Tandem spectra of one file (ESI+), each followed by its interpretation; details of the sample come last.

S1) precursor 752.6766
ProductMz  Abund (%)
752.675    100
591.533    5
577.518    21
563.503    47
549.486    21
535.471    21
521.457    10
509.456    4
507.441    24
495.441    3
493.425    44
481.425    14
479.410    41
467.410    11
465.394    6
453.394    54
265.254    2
Lipid: TG 43:1 (C46H86O6, [M+NH4]+). RT = 9.6 min.
Peak formulas, by exact mass: 265.254 = C18H33O+; 453.394 = C28H53O4+; 465.394 = C29H53O4+; 467.410 = C29H55O4+; 479.410 = C30H55O4+; 481.425 = C30H57O4+; 493.425 = C31H57O4+; 495.441 = C31H59O4+; 507.441 = C32H59O4+; 509.456 = C32H61O4+; 521.457 = C33H61O4+; 535.471 = C34H63O4+; 549.486 = C35H65O4+; 563.503 = C36H67O4+ loss of C10H23NO2; 577.518 = C37H69O4+ loss of C9H21NO2; 591.533 = C38H71O4+ loss of C8H19NO2; 752.675 = C46H90NO6+ precursor

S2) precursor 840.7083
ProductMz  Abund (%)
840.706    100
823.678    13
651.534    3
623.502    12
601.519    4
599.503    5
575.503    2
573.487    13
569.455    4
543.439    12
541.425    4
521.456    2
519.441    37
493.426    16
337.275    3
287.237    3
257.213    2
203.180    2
[M+NH4]+ of TG 50:6, C53H90O6 (rule-based lipid annotation). Sum composition; the individual chains are not resolved. RT = 9.6 min.
Peak formulas, by exact mass: 203.180 = C15H23+; 257.213 = C15H29O3+; 287.237 = C20H31O+; 337.275 = C21H37O3+; 493.426 = C31H57O4+; 519.441 = C33H59O4+; 521.456 = C33H61O4+; 541.425 = C35H57O4+; 543.439 = C35H59O4+; 569.455 = C37H61O4+; 573.487 = C37H65O4+; 575.503 = C37H67O4+; 599.503 = C39H67O4+; 601.519 = C39H69O4+; 623.502 = C41H67O4+; 651.534 = C43H71O4+ loss of C10H23NO2; 823.678 = C53H91O6+ loss of NH3; 840.706 = C53H94NO6+ precursor

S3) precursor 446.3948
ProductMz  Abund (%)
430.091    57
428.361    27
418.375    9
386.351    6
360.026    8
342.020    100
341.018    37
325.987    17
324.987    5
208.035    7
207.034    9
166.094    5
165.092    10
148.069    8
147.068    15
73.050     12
No annotation. RT = 9.7 min

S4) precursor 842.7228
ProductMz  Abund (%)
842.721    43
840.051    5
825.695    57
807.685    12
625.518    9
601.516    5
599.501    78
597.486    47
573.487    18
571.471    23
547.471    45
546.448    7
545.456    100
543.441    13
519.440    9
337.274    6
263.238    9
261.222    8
Level 3: TG 50:5 | C53H92O6 | [M+NH4]+. RT = 9.7 min.
Peak formulas, by exact mass: 261.222 = C18H29O+; 263.238 = C18H31O+; 337.274 = C21H37O3+; 519.440 = C33H59O4+; 543.441 = C35H59O4+; 545.456 = C35H61O4+; 547.471 = C35H63O4+; 571.471 = C37H63O4+; 573.487 = C37H65O4+; 597.486 = C39H65O4+; 599.501 = C39H67O4+; 601.516 = C39H69O4+; 625.518 = C41H69O4+; 807.685 = C53H91O5+ loss of H2O + NH3; 825.695 = C53H93O6+ loss of NH3; 842.721 = C53H96NO6+ precursor

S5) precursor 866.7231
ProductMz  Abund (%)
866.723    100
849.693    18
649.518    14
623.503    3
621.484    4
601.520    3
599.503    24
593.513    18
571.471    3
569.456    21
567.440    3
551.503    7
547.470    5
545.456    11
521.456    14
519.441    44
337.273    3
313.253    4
Lipid: TG 52:7 (C55H92O6, [M+NH4]+). RT = 9.7 min.
Peak formulas, by exact mass: 313.253 = C22H33O+; 337.273 = C21H37O3+; 519.441 = C33H59O4+; 521.456 = C33H61O4+; 545.456 = C35H61O4+; 547.470 = C35H63O4+; 551.503 = C35H67O4+; 567.440 = C37H59O4+; 569.456 = C37H61O4+; 571.471 = C37H63O4+; 593.513 = C37H69O5+; 599.503 = C39H67O4+; 601.520 = C39H69O4+; 621.484 = C41H65O4+; 623.503 = C41H67O4+; 649.518 = C43H69O4+; 849.693 = C55H93O6+ loss of NH3; 866.723 = C55H96NO6+ precursor

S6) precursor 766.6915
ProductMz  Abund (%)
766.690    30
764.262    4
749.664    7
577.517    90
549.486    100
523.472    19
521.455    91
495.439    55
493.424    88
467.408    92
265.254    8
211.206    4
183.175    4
triacylglycerol; TG 44:1; C47H88O6; [M+NH4]+. Only the total of carbons and double bonds is known. RT = 9.7 min.
Peak formulas, by exact mass: 183.175 = C12H23O+; 211.206 = C14H27O+; 265.254 = C18H33O+; 467.408 = C29H55O4+; 493.424 = C31H57O4+; 495.439 = C31H59O4+; 521.455 = C33H61O4+; 523.472 = C33H63O4+; 549.486 = C35H65O4+; 577.517 = C37H69O4+ loss of C10H23NO2; 749.664 = C47H89O6+ loss of NH3; 766.690 = C47H92NO6+ precursor

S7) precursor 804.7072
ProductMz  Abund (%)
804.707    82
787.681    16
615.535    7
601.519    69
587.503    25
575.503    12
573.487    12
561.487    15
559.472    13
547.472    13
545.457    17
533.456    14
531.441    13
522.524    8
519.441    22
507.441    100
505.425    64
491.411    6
Level 3: TG 47:3 | C50H90O6 | [M+NH4]+. RT = 9.7 min.
Peak formulas, by exact mass: 491.411 = C31H55O4+; 505.425 = C32H57O4+; 507.441 = C32H59O4+; 519.441 = C33H59O4+; 522.524 = C34H68NO2+; 531.441 = C34H59O4+; 533.456 = C34H61O4+; 545.457 = C35H61O4+; 547.472 = C35H63O4+; 559.472 = C36H63O4+; 561.487 = C36H65O4+; 573.487 = C37H65O4+; 575.503 = C37H67O4+; 587.503 = C38H67O4+; 601.519 = C39H69O4+; 615.535 = C40H71O4+ loss of C10H23NO2; 787.681 = C50H91O6+ loss of NH3; 804.707 = C50H94NO6+ precursor

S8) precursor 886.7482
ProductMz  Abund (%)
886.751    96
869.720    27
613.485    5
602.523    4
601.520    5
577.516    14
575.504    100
Tentative composition C55H100NO7+. RT = 9.8 min.
Peak formulas, by exact mass: 575.504 = C37H67O4+; 577.516 = C37H69O4+; 601.520 = C39H69O4+; 613.485 = C39H65O5+; 869.720 = C55H97O7+ loss of NH3; 886.751 = C55H100NO7+ precursor

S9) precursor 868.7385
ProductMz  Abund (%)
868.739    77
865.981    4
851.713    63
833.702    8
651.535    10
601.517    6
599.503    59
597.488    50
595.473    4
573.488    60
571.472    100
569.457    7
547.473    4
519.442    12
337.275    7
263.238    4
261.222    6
Lipid: TG 52:6 (C55H94O6, [M+NH4]+). RT = 9.8 min.
Peak formulas, by exact mass: 261.222 = C18H29O+; 263.238 = C18H31O+; 337.275 = C21H37O3+; 519.442 = C33H59O4+; 547.473 = C35H63O4+; 569.457 = C37H61O4+; 571.472 = C37H63O4+; 573.488 = C37H65O4+; 595.473 = C39H63O4+; 597.488 = C39H65O4+; 599.503 = C39H67O4+; 601.517 = C39H69O4+; 651.535 = C43H71O4+; 833.702 = C55H93O5+ loss of H2O + NH3; 851.713 = C55H95O6+ loss of NH3; 868.739 = C55H98NO6+ precursor

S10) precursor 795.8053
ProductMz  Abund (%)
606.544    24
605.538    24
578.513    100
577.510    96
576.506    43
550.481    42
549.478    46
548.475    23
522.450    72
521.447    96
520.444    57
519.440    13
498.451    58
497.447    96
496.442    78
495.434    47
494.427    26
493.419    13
Unassigned. RT = 9.8 min

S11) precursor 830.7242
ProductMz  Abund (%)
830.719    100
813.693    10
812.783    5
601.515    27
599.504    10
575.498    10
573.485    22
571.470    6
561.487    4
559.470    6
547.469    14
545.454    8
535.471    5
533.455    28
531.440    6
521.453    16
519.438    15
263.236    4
Lipid: TG 49:4 (C52H92O6, [M+NH4]+). RT = 9.8 min.
Peak formulas, by exact mass: 263.236 = C18H31O+; 519.438 = C33H59O4+; 531.440 = C34H59O4+; 533.455 = C34H61O4+; 535.471 = C34H63O4+; 545.454 = C35H61O4+; 559.470 = C36H63O4+; 561.487 = C36H65O4+; 571.470 = C37H63O4+; 573.485 = C37H65O4+; 599.504 = C39H67O4+; 813.693 = C52H93O6+ loss of NH3; 830.719 = C52H96NO6+ precursor

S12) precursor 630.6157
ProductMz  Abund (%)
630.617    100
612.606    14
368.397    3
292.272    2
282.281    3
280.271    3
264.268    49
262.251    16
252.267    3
[M+H-H2O]+ of Cer 42:2;O2, C42H81NO3 (rule-based lipid annotation). RT = 9.9 min.
Peak formulas, by exact mass: 252.267 = C17H34N+; 264.268 = C18H34N+; 282.281 = C18H36NO+; 612.606 = C42H78NO+ loss of H2O; 630.617 = C42H80NO2+ precursor

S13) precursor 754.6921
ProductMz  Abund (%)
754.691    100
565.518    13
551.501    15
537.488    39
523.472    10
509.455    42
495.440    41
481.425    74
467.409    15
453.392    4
triacylglycerol; TG 43:0; C46H88O6; [M+NH4]+. RT = 9.9 min.
Peak formulas, by exact mass: 453.392 = C28H53O4+; 467.409 = C29H55O4+; 481.425 = C30H57O4+; 495.440 = C31H59O4+; 509.455 = C32H61O4+; 523.472 = C33H63O4+; 537.488 = C34H65O4+; 551.501 = C35H67O4+; 565.518 = C36H69O4+ loss of C10H23NO2; 754.691 = C46H92NO6+ precursor

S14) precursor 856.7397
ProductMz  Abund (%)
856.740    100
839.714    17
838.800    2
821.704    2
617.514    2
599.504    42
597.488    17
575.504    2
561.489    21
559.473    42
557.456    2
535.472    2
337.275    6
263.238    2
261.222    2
Lipid: TG 51:5 (C54H94O6, [M+NH4]+). RT = 9.9 min.
Peak formulas, by exact mass: 261.222 = C18H29O+; 263.238 = C18H31O+; 337.275 = C21H37O3+; 535.472 = C34H63O4+; 557.456 = C36H61O4+; 559.473 = C36H63O4+; 561.489 = C36H65O4+; 575.504 = C37H67O4+; 597.488 = C39H65O4+; 599.504 = C39H67O4+; 617.514 = C39H69O5+; 821.704 = C54H93O5+ loss of H2O + NH3; 839.714 = C54H95O6+ loss of NH3; 856.740 = C54H98NO6+ precursor

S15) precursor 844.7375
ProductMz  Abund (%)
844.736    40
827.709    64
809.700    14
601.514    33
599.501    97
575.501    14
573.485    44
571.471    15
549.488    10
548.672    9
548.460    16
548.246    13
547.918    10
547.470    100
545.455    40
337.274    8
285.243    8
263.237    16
Lipid: TG 50:4 (C53H94O6, [M+NH4]+). RT = 9.9 min.
Peak formulas, by exact mass: 263.237 = C18H31O+; 285.243 = C17H33O3+; 337.274 = C21H37O3+; 545.455 = C35H61O4+; 547.470 = C35H63O4+; 549.488 = C35H65O4+; 571.471 = C37H63O4+; 573.485 = C37H65O4+; 575.501 = C37H67O4+; 599.501 = C39H67O4+; 809.700 = C53H93O5+ loss of H2O + NH3; 827.709 = C53H95O6+ loss of NH3; 844.736 = C53H98NO6+ precursor

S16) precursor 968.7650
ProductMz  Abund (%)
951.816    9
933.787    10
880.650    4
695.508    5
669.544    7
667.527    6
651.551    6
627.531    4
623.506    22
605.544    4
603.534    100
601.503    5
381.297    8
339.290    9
[M+NH4]+ of TG 60:12, C63H98O6 (rule-based lipid annotation). RT = 9.9 min.
Peak formulas, by exact mass: 339.290 = C21H39O3+; 601.503 = C42H65O2+; 603.534 = C39H71O4+; 623.506 = C41H67O4+; 627.531 = C41H71O4+; 651.551 = C47H71O+; 667.527 = C43H71O5+; 669.544 = C43H73O5+; 695.508 = C47H67O4+

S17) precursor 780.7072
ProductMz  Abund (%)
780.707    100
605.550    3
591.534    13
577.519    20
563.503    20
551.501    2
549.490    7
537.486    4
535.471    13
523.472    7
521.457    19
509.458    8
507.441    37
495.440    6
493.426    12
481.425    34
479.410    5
Level 3: TG 45:1 | C48H90O6 | [M+NH4]+. RT = 9.9 min.
Peak formulas, by exact mass: 479.410 = C30H55O4+; 481.425 = C30H57O4+; 493.426 = C31H57O4+; 495.440 = C31H59O4+; 507.441 = C32H59O4+; 509.458 = C32H61O4+; 521.457 = C33H61O4+; 523.472 = C33H63O4+; 535.471 = C34H63O4+; 537.486 = C34H65O4+; 549.490 = C35H65O4+; 551.501 = C35H67O4+; 563.503 = C36H67O4+; 577.519 = C37H69O4+; 591.534 = C38H71O4+ loss of C10H23NO2; 605.550 = C39H73O4+ loss of C9H21NO2; 780.707 = C48H94NO6+ precursor

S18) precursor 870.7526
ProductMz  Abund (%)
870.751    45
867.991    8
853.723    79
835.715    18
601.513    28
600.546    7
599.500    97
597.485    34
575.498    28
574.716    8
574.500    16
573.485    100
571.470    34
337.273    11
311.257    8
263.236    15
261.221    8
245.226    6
[M+NH4]+ of TG 52:5, C55H96O6 (rule-based lipid annotation). RT = 10.0 min.
Peak formulas, by exact mass: 245.226 = C18H29+; 261.221 = C18H29O+; 263.236 = C18H31O+; 311.257 = C19H35O3+; 337.273 = C21H37O3+; 571.470 = C37H63O4+; 573.485 = C37H65O4+; 574.500 = C37H66O4+•; 597.485 = C39H65O4+; 599.500 = C39H67O4+; 835.715 = C55H95O5+ loss of H2O + NH3; 853.723 = C55H97O6+ loss of NH3; 870.751 = C55H100NO6+ precursor

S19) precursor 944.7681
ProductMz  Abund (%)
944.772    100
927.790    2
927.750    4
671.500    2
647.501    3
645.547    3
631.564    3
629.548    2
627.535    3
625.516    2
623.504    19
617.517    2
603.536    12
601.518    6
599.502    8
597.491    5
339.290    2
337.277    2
[M+NH4]+ of TG 58:10, C61H98O6 (rule-based lipid annotation). Sum composition; the individual chains are not resolved. RT = 10.0 min.
Peak formulas, by exact mass: 337.277 = C24H35N+•; 339.290 = C21H39O3+; 597.491 = C39H65O4+; 599.502 = C39H67O4+; 601.518 = C39H69O4+; 603.536 = C39H71O4+; 617.517 = C39H69O5+; 623.504 = C41H67O4+; 625.516 = C41H69O4+; 627.535 = C41H71O4+; 629.548 = C41H73O4+; 631.564 = C41H75O4+; 645.547 = C41H73O5+; 647.501 = C43H67O4+; 671.500 = C45H67O4+; 927.750 = C61H99O6+ loss of NH3; 944.772 = C61H102NO6+ precursor

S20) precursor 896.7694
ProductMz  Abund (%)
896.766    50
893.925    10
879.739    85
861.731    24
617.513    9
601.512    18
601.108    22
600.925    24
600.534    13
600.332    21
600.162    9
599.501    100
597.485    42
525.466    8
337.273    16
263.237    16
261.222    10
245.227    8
triacylglycerol; TG 54:6; C57H98O6; [M+NH4]+. RT = 10.0 min.
Peak formulas, by exact mass: 245.227 = C18H29+; 261.222 = C18H29O+; 263.237 = C18H31O+; 337.273 = C21H37O3+; 525.466 = C36H61O2+; 597.485 = C39H65O4+; 599.501 = C39H67O4+; 600.534 = C39H70NO3+; 617.513 = C39H69O5+; 861.731 = C57H97O5+ loss of H2O + NH3; 879.739 = C57H99O6+ loss of NH3; 896.766 = C57H102NO6+ precursor

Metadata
Organism or sample type: Rattus norvegicus
Method: QTOF positive mode
Material: mammary gland fat pad
Dataset: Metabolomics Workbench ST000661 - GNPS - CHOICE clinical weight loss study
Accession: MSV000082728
